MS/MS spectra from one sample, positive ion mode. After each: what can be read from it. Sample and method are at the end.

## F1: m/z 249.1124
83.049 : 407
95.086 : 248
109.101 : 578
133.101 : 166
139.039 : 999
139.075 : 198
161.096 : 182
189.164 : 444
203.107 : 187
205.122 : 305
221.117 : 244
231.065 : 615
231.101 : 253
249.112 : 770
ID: Composition C14H17O4+; not identified further. (p = 1.00). Observed at 264 s.
Peak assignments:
- 83.049: C5H7O+
- 95.086: C7H11+
- 109.101: C8H13+
- 133.101: C10H13+
- 139.039: C7H7O3+
- 139.075: C8H11O2+
- 161.096: C11H13O+ (loss of C3H4O3)
- 203.107: C13H15O2+ (loss of CH2O2)
- 205.122: C13H17O2+ (loss of CO2)
- 221.117: C13H17O3+ (loss of CO)
- 231.101: C14H15O3+ (loss of H2O)
- 249.112: precursor

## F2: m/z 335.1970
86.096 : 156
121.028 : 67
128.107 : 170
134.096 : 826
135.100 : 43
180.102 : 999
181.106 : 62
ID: C18H27N2O4+; most likely C18H26N2O4 as [M+H]+. No structure assigned. (p = 1.00). Observed at 265 s.
Chance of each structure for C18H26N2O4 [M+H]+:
- Simplicilliumtide H, CCC(C)C(NC(C)=O)C(=O)N(C)C(Cc1ccccc1)C(=O)O (24%)
- CC(=O)NC(CC(C)C)C(=O)N(C)C(Cc1ccccc1)C(=O)O (in silico) (6%)
- not listed (70%)
Peak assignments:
- 86.096: C5H12N+
- 121.028: C7H5O2+
- 128.107: C7H14NO+
- 134.096: C9H12N+
- 180.102: C10H14NO2+

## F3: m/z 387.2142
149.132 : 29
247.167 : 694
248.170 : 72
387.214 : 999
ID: C21H32NaO5+; most likely C21H32O5 as [M+Na]+. No structure assigned. (p = 0.98). Observed at 268 s.
Chance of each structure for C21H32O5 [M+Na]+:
- Talarolutin B, CC1CC(=O)C2=C(O1)OC1(C)CCC3C(C)(C)C(O)CC(O)C3(C)C1C2 (22%)
- Tricycloalternarene 6a, CC(CCC(O)C(C)(C)O)C1=CCC2(C)OC3=C(CC12)C(=O)CCC3O (11%)
- Tricycloalternarene E, CC(CO)CCCC(C)C1=CCC2(C)OC3=C(CC12O)C(=O)C(O)CC3 (11%)
- Tricycloalternarene 6b, CC(CCC(O)C(C)(C)O)C1=CCC2(C)OC3=C(CC12)C(=O)C(O)CC3 (8%)
- not listed (48%)
Peak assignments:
- 149.132: C11H17+
- 247.167: C14H24NaO2+
- 387.214: precursor

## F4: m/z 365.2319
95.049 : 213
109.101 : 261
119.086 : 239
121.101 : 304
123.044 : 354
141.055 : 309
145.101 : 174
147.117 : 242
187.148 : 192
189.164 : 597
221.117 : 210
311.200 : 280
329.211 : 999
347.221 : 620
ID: Composition C21H33O5+; not identified further. (p = 1.00). Observed at 268 s.
Peak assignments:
- 95.049: C6H7O+
- 109.101: C8H13+
- 119.086: C9H11+
- 123.044: C7H7O2+
- 141.055: C7H9O3+
- 145.101: C11H13+
- 147.117: C11H15+
- 187.148: C14H19+
- 189.164: C14H21+
- 221.117: C13H17O3+
- 311.200: C21H27O2+ (loss of 3 H2O)
- 329.211: C21H29O3+ (loss of 2 H2O)
- 347.221: C21H31O4+ (loss of H2O)

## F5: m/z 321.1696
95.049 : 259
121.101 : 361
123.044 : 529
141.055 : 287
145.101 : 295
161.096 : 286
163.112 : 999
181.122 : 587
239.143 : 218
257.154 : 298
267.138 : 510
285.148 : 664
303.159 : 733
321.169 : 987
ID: C18H25O5+; most likely C18H24O5 as [M+H]+. No structure assigned. (p = 0.97). Observed at 269 s.
Chance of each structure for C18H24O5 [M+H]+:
- CC12CCC3C(CCC4(O)C(O)C(=O)C=CC34O)C1CCC2=O (4%)
- Tricycloalternarene L, CC(CCC(=O)O)C1=CCC2(C)OC3=C(CC12)C(=O)CCC3O (3%)
- Tricycloalternarene a, CC(CCC(=O)O)C1=CCC2(C)OC3=C(CC12)C(=O)C(O)CC3 (3%)
- not listed (90%)
Peak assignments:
- 95.049: C6H7O+
- 123.044: C7H7O2+
- 141.055: C7H9O3+
- 145.101: C11H13+
- 161.096: C11H13O+
- 163.112: C11H15O+
- 181.122: C11H17O2+
- 239.143: C17H19O+ (loss of CH6O4)
- 257.154: C17H21O2+ (loss of CH2O2 + H2O)
- 267.138: C18H19O2+ (loss of 3 H2O)
- 285.148: C18H21O3+ (loss of 2 H2O)
- 303.159: C18H23O4+ (loss of H2O)
- 321.169: precursor

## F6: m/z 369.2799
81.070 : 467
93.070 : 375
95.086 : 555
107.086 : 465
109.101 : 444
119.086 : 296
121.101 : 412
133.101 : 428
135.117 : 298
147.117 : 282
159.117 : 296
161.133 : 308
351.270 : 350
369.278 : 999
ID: Composition C25H37O2+; not identified further. (p = 1.00). Observed at 269 s.
Peak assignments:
- 81.070: C6H9+
- 93.070: C7H9+
- 95.086: C7H11+
- 107.086: C8H11+
- 109.101: C8H13+
- 119.086: C9H11+
- 133.101: C10H13+
- 135.117: C10H15+
- 147.117: C11H15+
- 159.117: C12H15+
- 161.133: C12H17+
- 351.270: C25H35O+ (loss of H2O)
- 369.278: precursor

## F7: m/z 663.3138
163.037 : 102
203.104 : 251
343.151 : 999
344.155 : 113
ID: Composition C36H48NaO10+; not identified further. (p = 0.92). Observed at 271 s.
Peak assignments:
- 163.037: C7H8NaO3+
- 203.104: C11H16NaO2+
- 343.151: C18H24NaO5+

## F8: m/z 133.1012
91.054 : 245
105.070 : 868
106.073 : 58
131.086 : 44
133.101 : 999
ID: Composition C10H13+; not identified further. (p = 1.00). Observed at 272 s.
Peak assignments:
- 91.054: C7H7+ (loss of C3H6)
- 105.070: C8H9+ (loss of C2H4)
- 133.101: precursor

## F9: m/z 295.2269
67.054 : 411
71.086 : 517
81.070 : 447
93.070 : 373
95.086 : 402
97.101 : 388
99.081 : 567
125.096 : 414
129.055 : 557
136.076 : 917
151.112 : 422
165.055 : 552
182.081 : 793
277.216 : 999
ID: Composition C18H31O3+; not identified further. (p = 1.00). Observed at 272 s.
Peak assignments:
- 67.054: C5H7+
- 71.086: C5H11+
- 81.070: C6H9+
- 93.070: C7H9+
- 95.086: C7H11+
- 97.101: C7H13+
- 99.081: C6H11O+
- 125.096: C8H13O+
- 129.055: C6H9O3+
- 151.112: C10H15O+
- 277.216: C18H29O2+ (loss of H2O)

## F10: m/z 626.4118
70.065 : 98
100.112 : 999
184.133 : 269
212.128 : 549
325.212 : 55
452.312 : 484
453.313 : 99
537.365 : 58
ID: C31H56N5O8+; most likely C31H55N5O8 as [M+H]+. No structure assigned. (p = 0.94). Observed at 274 s.
Peak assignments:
- 70.065: C4H8N+
- 100.112: C6H14N+
- 184.133: C10H18NO2+
- 212.128: C11H18NO3+
- 325.212: C17H29N2O4+
- 452.312: C24H42N3O5+
- 537.365: C28H49N4O6+ (loss of C3H7NO2)

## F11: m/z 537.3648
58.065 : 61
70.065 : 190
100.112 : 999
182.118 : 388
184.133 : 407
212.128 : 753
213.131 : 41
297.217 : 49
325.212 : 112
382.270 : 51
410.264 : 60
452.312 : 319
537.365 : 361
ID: C28H49N4O6+; most likely C28H48N4O6 as [M+H]+. No structure assigned. (p = 0.93). Observed at 275 s.
Peak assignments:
- 58.065: C3H8N+
- 70.065: C4H8N+
- 100.112: C6H14N+
- 182.118: C10H16NO2+
- 184.133: C10H18NO2+
- 212.128: C11H18NO3+
- 297.217: C16H29N2O3+
- 325.212: C17H29N2O4+
- 382.270: C20H36N3O4+
- 410.264: C21H36N3O5+
- 452.312: C24H42N3O5+ (loss of C4H7NO)
- 537.365: precursor

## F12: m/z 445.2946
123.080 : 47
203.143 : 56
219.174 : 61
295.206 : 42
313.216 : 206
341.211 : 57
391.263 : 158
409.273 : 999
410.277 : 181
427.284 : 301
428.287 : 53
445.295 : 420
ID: Composition C27H41O5+; not identified further. (p = 1.00). Observed at 275 s.
Peak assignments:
- 123.080: C8H11O+
- 203.143: C14H19O+
- 219.174: C15H23O+
- 295.206: C21H27O+
- 313.216: C21H29O2+
- 341.211: C22H29O3+
- 391.263: C27H35O2+ (loss of 3 H2O)
- 409.273: C27H37O3+ (loss of 2 H2O)
- 427.284: C27H39O4+ (loss of H2O)
- 445.295: precursor

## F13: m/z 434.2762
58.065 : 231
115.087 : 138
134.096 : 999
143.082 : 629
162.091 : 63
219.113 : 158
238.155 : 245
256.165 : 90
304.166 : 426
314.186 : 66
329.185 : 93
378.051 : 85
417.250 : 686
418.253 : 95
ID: C22H36N5O4+; most likely C22H32N4O4 as [M+NH4]+. No structure assigned. (p = 0.99). Observed at 277 s.
Peak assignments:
- 58.065: C3H8N+
- 115.087: C5H11N2O+
- 134.096: C9H12N+
- 143.082: C6H11N2O2+
- 162.091: C10H12NO+
- 219.113: C12H15N2O2+
- 238.155: C12H20N3O2+
- 256.165: C12H22N3O3+
- 304.166: C16H22N3O3+
- 314.186: C18H24N3O2+
- 417.250: C22H33N4O4+ (loss of NH3)

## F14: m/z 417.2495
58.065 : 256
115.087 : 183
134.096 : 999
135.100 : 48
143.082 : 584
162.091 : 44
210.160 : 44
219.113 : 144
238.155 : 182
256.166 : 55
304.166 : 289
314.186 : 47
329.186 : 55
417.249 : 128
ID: C22H33N4O4+; most likely C22H32N4O4 as [M+H]+. No structure assigned. (p = 1.00). Observed at 277 s.
Chance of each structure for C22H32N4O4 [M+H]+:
- CC(C)CC1N=C(O)C(C)N(C)C(=O)CN=C(O)C(Cc2ccccc2)N(C)C1=O (14%)
- CC(C)CC1NC(=O)C(Cc2ccccc2)N(C)C(=O)CNC(=O)C(C)N(C)C1=O (in silico) (3%)
- not listed (83%)
Peak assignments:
- 58.065: C3H8N+
- 115.087: C5H11N2O+
- 134.096: C9H12N+
- 143.082: C6H11N2O2+
- 162.091: C10H12NO+
- 210.160: C11H20N3O+
- 219.113: C12H15N2O2+
- 238.155: C12H20N3O2+
- 256.166: C12H22N3O3+
- 304.166: C16H22N3O3+
- 314.186: C18H24N3O2+
- 329.186: C19H25N2O3+ (loss of C3H8N2O)
- 417.249: precursor

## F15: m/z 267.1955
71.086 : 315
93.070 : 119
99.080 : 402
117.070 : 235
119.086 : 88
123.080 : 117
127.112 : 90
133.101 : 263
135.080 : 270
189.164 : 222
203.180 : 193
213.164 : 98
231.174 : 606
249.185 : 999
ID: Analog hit: FA 18:2;O | [M+H]+ | delta -30.0470 | -C2H6. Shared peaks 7, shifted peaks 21. That gives C16H26O3 ([M+H]+). Treat the relationship as a lead only. Observed at 278 s.
Peak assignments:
- 93.070: C7H9+
- 99.080: C6H11O+
- 117.070: C9H9+
- 119.086: C9H11+
- 123.080: C8H11O+
- 127.112: C8H15O+
- 133.101: C10H13+
- 135.080: C9H11O+
- 203.180: C15H23+ (loss of CH2O2 + H2O)
- 213.164: C16H21+ (loss of 3 H2O)
- 231.174: C16H23O+ (loss of 2 H2O)
- 249.185: C16H25O2+ (loss of H2O)

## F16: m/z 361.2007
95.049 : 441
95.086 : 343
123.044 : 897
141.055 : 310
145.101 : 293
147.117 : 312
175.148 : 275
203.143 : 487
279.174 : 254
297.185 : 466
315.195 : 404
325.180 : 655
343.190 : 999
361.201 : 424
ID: Composition C21H29O5+; not identified further. Class: Prenol lipids. (p = 1.00). Observed at 278 s.
Peak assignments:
- 95.049: C6H7O+
- 95.086: C7H11+
- 123.044: C7H7O2+
- 141.055: C7H9O3+
- 145.101: C11H13+
- 147.117: C11H15+
- 175.148: C13H19+
- 203.143: C14H19O+
- 279.174: C20H23O+ (loss of CH6O4)
- 297.185: C20H25O2+ (loss of CH2O2 + H2O)
- 315.195: C20H27O3+ (loss of CH2O2)
- 325.180: C21H25O3+ (loss of 2 H2O)
- 343.190: C21H27O4+ (loss of H2O)
- 361.201: precursor

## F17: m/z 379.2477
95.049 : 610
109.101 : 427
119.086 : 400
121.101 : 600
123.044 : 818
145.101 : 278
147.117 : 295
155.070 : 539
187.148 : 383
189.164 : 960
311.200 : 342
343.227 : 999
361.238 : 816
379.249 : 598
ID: Composition C22H35O5+; not identified further. (p = 1.00). Observed at 279 s.
Peak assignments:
- 95.049: C6H7O+
- 109.101: C8H13+
- 119.086: C9H11+
- 123.044: C7H7O2+
- 145.101: C11H13+
- 147.117: C11H15+
- 155.070: C8H11O3+
- 187.148: C14H19+
- 189.164: C14H21+
- 311.200: C21H27O2+ (loss of CH8O3)
- 343.227: C22H31O3+ (loss of 2 H2O)
- 361.238: C22H33O4+ (loss of H2O)
- 379.249: precursor

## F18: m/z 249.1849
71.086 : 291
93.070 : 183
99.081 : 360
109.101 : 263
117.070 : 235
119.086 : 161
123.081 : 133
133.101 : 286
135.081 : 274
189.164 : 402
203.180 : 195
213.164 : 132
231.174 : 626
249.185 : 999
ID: Composition C16H25O2+; not identified further. (p = 1.00). Observed at 279 s.
Peak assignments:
- 71.086: C5H11+
- 93.070: C7H9+
- 99.081: C6H11O+
- 109.101: C8H13+
- 117.070: C9H9+
- 119.086: C9H11+
- 123.081: C8H11O+
- 133.101: C10H13+
- 135.081: C9H11O+
- 189.164: C14H21+ (loss of C2H4O2)
- 203.180: C15H23+ (loss of CH2O2)
- 213.164: C16H21+ (loss of 2 H2O)
- 231.174: C16H23O+ (loss of H2O)
- 249.185: precursor

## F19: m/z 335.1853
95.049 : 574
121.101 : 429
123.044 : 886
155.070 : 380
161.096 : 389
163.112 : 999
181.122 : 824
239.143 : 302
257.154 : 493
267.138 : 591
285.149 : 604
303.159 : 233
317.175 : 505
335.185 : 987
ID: Composition C19H27O5+; not identified further. (p = 1.00). Observed at 279 s.
Peak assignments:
- 95.049: C6H7O+
- 123.044: C7H7O2+
- 155.070: C8H11O3+
- 161.096: C11H13O+
- 163.112: C11H15O+
- 181.122: C11H17O2+
- 239.143: C17H19O+ (loss of C2H8O4)
- 257.154: C17H21O2+ (loss of C2H6O3)
- 267.138: C18H19O2+ (loss of CH8O3)
- 285.149: C18H21O3+ (loss of CH6O2)
- 303.159: C18H23O4+ (loss of CH4O)
- 317.175: C19H25O4+ (loss of H2O)
- 335.185: precursor

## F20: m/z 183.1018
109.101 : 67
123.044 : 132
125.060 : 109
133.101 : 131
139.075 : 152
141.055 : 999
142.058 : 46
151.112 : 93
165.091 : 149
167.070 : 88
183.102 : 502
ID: Level 3: related to the [M+H]+ ion of 2-Methyl-5-(prop-1-en-2-yl)cyclohex-3-enone, C=C(C)C1C=CC(C)C(=O)C1, with +O2 (+31.9898 Da). 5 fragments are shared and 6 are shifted. So [M+H]+ of C10H14O3. The link is tentative. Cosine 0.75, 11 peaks. Observed at 281 s.
Peak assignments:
- 109.101: C8H13+ (loss of C2H2O3)
- 123.044: C7H7O2+ (loss of C3H8O)
- 125.060: C7H9O2+ (loss of C3H6O)
- 139.075: C8H11O2+ (loss of C2H4O)
- 141.055: C7H9O3+ (loss of C3H6)
- 165.091: C10H13O2+ (loss of H2O)
- 183.102: precursor

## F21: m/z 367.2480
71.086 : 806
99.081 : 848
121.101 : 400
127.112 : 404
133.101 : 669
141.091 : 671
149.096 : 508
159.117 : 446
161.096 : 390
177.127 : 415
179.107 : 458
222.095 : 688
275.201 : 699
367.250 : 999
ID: Composition C21H35O5+; not identified further. (p = 1.00). Observed at 283 s.
Peak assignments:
- 71.086: C5H11+
- 99.081: C6H11O+
- 127.112: C8H15O+
- 133.101: C10H13+
- 141.091: C8H13O2+
- 149.096: C10H13O+
- 159.117: C12H15+
- 161.096: C11H13O+
- 177.127: C12H17O+
- 179.107: C11H15O2+
- 275.201: C18H27O2+ (loss of C3H8O3)
- 367.250: precursor

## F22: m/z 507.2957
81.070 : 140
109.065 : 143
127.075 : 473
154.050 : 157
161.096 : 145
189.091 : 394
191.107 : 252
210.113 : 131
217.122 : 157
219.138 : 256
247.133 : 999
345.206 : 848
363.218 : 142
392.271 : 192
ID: Composition C28H43O8+; not identified further. (p = 0.94). Observed at 283 s.
Peak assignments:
- 81.070: C6H9+
- 109.065: C7H9O+
- 127.075: C7H11O2+
- 161.096: C11H13O+
- 189.091: C12H13O2+
- 191.107: C12H15O2+
- 217.122: C14H17O2+
- 219.138: C14H19O2+
- 247.133: C15H19O3+
- 345.206: C21H29O4+
- 363.218: C21H31O5+
- 392.271: C27H36O2+•

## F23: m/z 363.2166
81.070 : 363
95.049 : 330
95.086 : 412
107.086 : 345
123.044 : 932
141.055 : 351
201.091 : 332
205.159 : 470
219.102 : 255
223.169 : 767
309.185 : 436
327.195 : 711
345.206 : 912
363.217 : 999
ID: Composition C21H31O5+; not identified further. (p = 1.00). Observed at 285 s.
Peak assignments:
- 81.070: C6H9+
- 95.049: C6H7O+
- 95.086: C7H11+
- 107.086: C8H11+
- 123.044: C7H7O2+
- 141.055: C7H9O3+
- 201.091: C13H13O2+
- 205.159: C14H21O+
- 219.102: C13H15O3+
- 223.169: C14H23O2+
- 309.185: C21H25O2+ (loss of 3 H2O)
- 327.195: C21H27O3+ (loss of 2 H2O)
- 345.206: C21H29O4+ (loss of H2O)
- 363.217: precursor

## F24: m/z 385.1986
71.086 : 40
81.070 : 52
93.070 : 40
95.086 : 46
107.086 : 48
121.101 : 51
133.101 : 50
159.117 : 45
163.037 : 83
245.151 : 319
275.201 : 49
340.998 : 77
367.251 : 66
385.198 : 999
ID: C21H30NaO5+; most likely C21H30O5 as [M+Na]+. No structure assigned. (p = 0.94). Observed at 285 s.
Peak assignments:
- 71.086: C5H11+
- 81.070: C6H9+
- 93.070: C7H9+
- 95.086: C7H11+
- 107.086: C8H11+
- 133.101: C10H13+
- 159.117: C12H15+
- 163.037: C7H8NaO3+
- 245.151: C14H22NaO2+
- 275.201: C18H27O2+
- 385.198: precursor

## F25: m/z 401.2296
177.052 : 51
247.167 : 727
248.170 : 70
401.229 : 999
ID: C22H34NaO5+; most likely C22H34O5 as [M+Na]+. No structure assigned. Class: Prenol lipids. (p = 0.99). Observed at 286 s.
Chance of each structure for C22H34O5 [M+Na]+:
- Tricycloalternarene 7b, COC1CCC2=C(CC3C(C(C)CCC(O)C(C)(C)O)=CCC3(C)O2)C1=O (9%)
- Tricycloalternarene 7a, COC1CCC(=O)C2=C1OC1(C)CC=C(C(C)CCC(O)C(C)(C)O)C1C2 (7%)
- not listed (84%)
Peak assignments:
- 177.052: C8H10NaO3+
- 247.167: C14H24NaO2+
- 401.229: precursor

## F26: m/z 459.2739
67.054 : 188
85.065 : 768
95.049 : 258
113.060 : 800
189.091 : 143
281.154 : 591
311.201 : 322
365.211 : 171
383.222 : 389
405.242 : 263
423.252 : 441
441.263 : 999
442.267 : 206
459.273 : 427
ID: Composition C27H39O6+; not identified further. (p = 1.00). Observed at 286 s.
Peak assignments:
- 67.054: C5H7+
- 85.065: C5H9O+
- 95.049: C6H7O+
- 113.060: C6H9O2+
- 189.091: C12H13O2+
- 281.154: C19H21O2+
- 311.201: C21H27O2+
- 365.211: C24H29O3+ (loss of C3H10O3)
- 383.222: C24H31O4+ (loss of C3H8O2)
- 405.242: C27H33O3+ (loss of 3 H2O)
- 423.252: C27H35O4+ (loss of 2 H2O)
- 441.263: C27H37O5+ (loss of H2O)
- 459.273: precursor

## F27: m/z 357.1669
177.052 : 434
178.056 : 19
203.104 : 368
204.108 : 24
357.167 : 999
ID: C19H26NaO5+; most likely C19H26O5 as [M+Na]+. No structure assigned. (p = 0.92). Observed at 287 s.
Peak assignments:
- 177.052: C8H10NaO3+
- 203.104: C11H16NaO2+
- 357.167: precursor

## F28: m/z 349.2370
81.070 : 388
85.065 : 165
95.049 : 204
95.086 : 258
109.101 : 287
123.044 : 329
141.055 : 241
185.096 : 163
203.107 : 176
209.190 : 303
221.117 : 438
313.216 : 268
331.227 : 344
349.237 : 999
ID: Composition C21H33O4+; not identified further. (p = 1.00). Observed at 289 s.
Peak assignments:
- 81.070: C6H9+
- 85.065: C5H9O+
- 95.049: C6H7O+
- 95.086: C7H11+
- 109.101: C8H13+
- 123.044: C7H7O2+
- 141.055: C7H9O3+
- 185.096: C13H13O+
- 203.107: C13H15O2+
- 209.190: C14H25O+
- 221.117: C13H17O3+
- 313.216: C21H29O2+ (loss of 2 H2O)
- 331.227: C21H31O3+ (loss of H2O)
- 349.237: precursor

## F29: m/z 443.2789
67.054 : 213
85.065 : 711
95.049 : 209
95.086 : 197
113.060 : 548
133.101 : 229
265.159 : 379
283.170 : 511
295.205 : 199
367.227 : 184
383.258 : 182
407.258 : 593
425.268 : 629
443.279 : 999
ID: Composition C27H39O5+; not identified further. (p = 1.00). Observed at 290 s.
Peak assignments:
- 67.054: C5H7+
- 85.065: C5H9O+
- 95.049: C6H7O+
- 95.086: C7H11+
- 113.060: C6H9O2+
- 133.101: C10H13+
- 265.159: C19H21O+
- 283.170: C19H23O2+
- 295.205: C21H27O+
- 367.227: C24H31O3+ (loss of C3H8O2)
- 383.258: C25H35O3+ (loss of C2H4O2)
- 407.258: C27H35O3+ (loss of 2 H2O)
- 425.268: C27H37O4+ (loss of H2O)
- 443.279: precursor

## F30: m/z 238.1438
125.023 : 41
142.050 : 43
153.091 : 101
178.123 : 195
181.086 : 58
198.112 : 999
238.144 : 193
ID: Composition C13H20NO3+; not identified further. (p = 1.00). Observed at 291 s.
Peak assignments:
- 125.023: C6H5O3+
- 142.050: C6H8NO3+ (loss of C7H12)
- 153.091: C9H13O2+ (loss of C4H7NO)
- 178.123: C11H16NO+ (loss of C2H4O2)
- 181.086: C10H13O3+ (loss of C3H7N)
- 198.112: C10H16NO3+ (loss of C3H4)
- 238.144: precursor

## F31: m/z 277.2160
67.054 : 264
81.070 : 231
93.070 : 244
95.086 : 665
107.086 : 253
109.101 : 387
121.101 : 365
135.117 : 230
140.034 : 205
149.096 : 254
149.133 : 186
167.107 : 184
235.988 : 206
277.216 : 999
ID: Composition C18H29O2+; not identified further. May be an in-source fragment. (p = 1.00). Observed at 291 s.
Peak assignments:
- 67.054: C5H7+
- 81.070: C6H9+
- 93.070: C7H9+
- 95.086: C7H11+
- 107.086: C8H11+
- 109.101: C8H13+
- 135.117: C10H15+
- 149.096: C10H13O+
- 149.133: C11H17+
- 167.107: C10H15O2+
- 277.216: precursor

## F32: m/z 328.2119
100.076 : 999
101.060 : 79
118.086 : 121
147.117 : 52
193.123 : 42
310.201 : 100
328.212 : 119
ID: Composition C17H30NO5+; not identified further. (p = 0.98). Observed at 292 s.
Peak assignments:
- 100.076: C5H10NO+
- 101.060: C5H9O2+
- 118.086: C5H12NO2+
- 147.117: C11H15+
- 193.123: C12H17O2+
- 310.201: C17H28NO4+ (loss of H2O)
- 328.212: precursor

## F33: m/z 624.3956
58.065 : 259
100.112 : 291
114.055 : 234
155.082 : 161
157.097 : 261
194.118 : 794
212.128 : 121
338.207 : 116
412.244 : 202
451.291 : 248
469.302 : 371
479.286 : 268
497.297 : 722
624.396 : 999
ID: C31H54N5O8+; most likely C31H53N5O8 as [M+H]+. No structure assigned. (p = 0.99). Observed at 292 s.
Peak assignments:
- 58.065: C3H8N+
- 100.112: C6H14N+
- 114.055: C5H8NO2+
- 155.082: C7H11N2O2+
- 157.097: C7H13N2O2+
- 194.118: C11H16NO2+
- 212.128: C11H18NO3+
- 338.207: C17H28N3O4+
- 412.244: C20H34N3O6+
- 451.291: C23H39N4O5+
- 469.302: C23H41N4O6+
- 479.286: C24H39N4O6+
- 497.297: C24H41N4O7+
- 624.396: precursor

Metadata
Source: Alternaria
MS platform: Q Exactive
Time: 3 weeks
Extract: ethyl acetate
Material: fungal culture extract
Method: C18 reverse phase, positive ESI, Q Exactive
Project: Chemical and Genetic Fungal Diversity
Repository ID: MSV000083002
